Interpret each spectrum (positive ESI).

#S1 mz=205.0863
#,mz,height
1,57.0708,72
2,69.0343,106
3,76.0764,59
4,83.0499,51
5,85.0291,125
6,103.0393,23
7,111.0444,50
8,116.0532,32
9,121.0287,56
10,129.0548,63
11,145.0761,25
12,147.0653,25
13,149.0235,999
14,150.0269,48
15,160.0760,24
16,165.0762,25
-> Ion formula C12H13O3+; adduct and structure open. Class: Benzene and substituted derivatives. RT = 106 s.
Assigned peaks: 149.0235 = C8H5O3+ (loss of C4H8) | 129.0548 = C6H9O3+ (loss of C6H4) | 121.0287 = C7H5O2+ (loss of C5H8O) | 111.0444 = C6H7O2+ (loss of C6H6O) | 85.0291 = C4H5O2+ | 83.0499 = C5H7O+ | 69.0343 = C4H5O+ | 57.0708 = C4H9+

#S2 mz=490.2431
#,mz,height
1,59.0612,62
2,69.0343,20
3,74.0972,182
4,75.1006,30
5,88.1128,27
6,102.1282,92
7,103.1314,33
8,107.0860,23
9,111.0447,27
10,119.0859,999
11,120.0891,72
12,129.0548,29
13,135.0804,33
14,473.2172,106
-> Formula only (level 4): C25H33N5O4, [M+Na]+. RT = 135 s.
Assigned peaks: 473.2172 = C25H30N4NaO4+ (loss of NH3) | 119.0859 = C9H11+ | 102.1282 = C6H16N+ | 74.0972 = C4H12N+ | 59.0612 = C2H7N2+

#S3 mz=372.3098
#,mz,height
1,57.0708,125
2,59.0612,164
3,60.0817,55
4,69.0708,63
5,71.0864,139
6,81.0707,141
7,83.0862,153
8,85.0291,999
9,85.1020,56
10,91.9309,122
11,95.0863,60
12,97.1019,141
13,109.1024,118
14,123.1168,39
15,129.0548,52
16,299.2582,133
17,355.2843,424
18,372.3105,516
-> Ion formula C21H42NO4+; adduct and structure open. Class: Fatty Acyls. RT = 188 s.
Assigned peaks: 372.3105 = C21H42NO4+ precursor | 355.2843 = C21H39O4+ (loss of NH3) | 299.2582 = C18H35O3+ (loss of C3H7NO) | 129.0548 = C6H9O3+ | 109.1024 = C8H13+ | 97.1019 = C7H13+ | 95.0863 = C7H11+ | 85.1020 = C6H13+ | 85.0291 = C4H5O2+ | 83.0862 = C6H11+ | 81.0707 = C6H9+ | 71.0864 = C5H11+ | 69.0708 = C5H9+ | 60.0817 = C3H10N+ | 57.0708 = C4H9+

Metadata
Organism or sample type: Homo sapiens
MS platform: Q-Exactive
Preparation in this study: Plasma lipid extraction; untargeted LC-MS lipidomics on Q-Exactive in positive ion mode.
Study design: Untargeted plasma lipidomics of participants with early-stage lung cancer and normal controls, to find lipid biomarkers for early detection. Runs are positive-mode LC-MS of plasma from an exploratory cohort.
Method: positive mode LC-MS, Q-Exactive
Clinical group: early-stage lung cancer
Material: plasma
Dataset: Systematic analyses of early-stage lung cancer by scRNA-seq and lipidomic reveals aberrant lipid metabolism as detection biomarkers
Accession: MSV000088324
